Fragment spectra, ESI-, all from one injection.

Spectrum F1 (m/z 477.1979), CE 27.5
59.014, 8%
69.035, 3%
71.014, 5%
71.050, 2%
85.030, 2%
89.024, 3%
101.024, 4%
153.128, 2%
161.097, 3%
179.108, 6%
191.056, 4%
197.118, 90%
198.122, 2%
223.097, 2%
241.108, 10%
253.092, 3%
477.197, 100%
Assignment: C21H33O12-; most likely C21H34O12 as [M-H]-. No structure assigned.

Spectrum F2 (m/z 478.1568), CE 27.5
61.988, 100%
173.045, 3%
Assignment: Level 4: C19H28NO13-.

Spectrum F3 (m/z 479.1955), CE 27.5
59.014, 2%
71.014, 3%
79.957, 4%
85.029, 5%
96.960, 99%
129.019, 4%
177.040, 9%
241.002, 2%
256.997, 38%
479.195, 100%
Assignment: C21H35O10S-; most likely C21H36O10S as [M-H]-. No structure assigned.

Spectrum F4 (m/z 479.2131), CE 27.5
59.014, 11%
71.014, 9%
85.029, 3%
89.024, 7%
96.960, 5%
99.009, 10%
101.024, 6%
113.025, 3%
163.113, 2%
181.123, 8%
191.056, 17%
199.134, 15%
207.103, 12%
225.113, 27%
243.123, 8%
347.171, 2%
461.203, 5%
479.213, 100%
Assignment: C21H35O12-; most likely C21H36O12 as [M-H]-. No structure assigned.

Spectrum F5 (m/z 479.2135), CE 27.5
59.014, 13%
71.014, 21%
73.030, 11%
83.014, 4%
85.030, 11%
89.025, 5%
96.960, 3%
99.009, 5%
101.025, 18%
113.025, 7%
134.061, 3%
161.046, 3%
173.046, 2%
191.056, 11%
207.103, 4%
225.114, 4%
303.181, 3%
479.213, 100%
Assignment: Ion formula C21H35O12-; adduct and structure open.

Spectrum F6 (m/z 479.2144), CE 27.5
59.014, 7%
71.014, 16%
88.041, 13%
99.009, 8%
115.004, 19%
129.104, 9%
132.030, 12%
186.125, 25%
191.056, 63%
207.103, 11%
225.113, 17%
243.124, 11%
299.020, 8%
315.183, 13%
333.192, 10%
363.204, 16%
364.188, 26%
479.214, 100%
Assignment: C22H31N4O8-; most likely C22H32N4O8 as [M-H]-. No structure assigned. Class: Polypeptides.

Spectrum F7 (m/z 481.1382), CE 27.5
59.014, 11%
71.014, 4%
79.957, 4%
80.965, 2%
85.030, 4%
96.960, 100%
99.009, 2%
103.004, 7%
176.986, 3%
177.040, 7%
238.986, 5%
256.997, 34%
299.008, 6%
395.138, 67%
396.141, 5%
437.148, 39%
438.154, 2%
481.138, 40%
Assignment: C19H29O12S-; most likely C19H30O12S as [M-H]-. No structure assigned.

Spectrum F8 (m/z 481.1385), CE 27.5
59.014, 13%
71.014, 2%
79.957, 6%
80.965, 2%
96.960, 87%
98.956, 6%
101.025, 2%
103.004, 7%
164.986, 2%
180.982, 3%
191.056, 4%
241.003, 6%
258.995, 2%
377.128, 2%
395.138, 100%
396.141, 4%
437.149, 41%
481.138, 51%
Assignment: C19H29O12S-; most likely C19H30O12S as [M-H]-. No structure assigned.

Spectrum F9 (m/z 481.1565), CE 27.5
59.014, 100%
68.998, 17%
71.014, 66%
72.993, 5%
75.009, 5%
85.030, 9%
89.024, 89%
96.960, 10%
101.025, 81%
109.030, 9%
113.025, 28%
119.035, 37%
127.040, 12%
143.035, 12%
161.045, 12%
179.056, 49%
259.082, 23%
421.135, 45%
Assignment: Ion formula C19H29O14-; adduct and structure open.

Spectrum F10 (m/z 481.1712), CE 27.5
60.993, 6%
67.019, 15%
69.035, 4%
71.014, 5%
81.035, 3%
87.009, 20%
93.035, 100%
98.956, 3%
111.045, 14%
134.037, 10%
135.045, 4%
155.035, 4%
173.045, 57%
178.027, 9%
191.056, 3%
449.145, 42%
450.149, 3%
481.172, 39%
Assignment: C23H29O11-; most likely C23H30O11 as [M-H]-. No structure assigned. Class: Organooxygen compounds.

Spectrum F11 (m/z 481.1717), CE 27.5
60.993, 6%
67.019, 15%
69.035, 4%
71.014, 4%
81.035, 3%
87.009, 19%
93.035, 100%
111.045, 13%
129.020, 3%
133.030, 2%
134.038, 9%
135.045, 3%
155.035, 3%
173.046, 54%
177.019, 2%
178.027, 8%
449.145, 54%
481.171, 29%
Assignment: C23H29O11-; most likely C23H30O11 as [M-H]-. No structure assigned. Class: Organooxygen compounds.

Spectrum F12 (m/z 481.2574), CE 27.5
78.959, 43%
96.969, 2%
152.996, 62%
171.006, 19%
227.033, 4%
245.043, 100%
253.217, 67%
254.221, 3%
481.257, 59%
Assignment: [M-H]- of LPG 16:1, C22H43O9P (rule-based lipid annotation).

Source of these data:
Source given for the study: Gardenia jasminoides
Instrument: Q Exactive
Project: Reference metabolome of Gardenia jasminoides, several tissues, redundant spectra removed
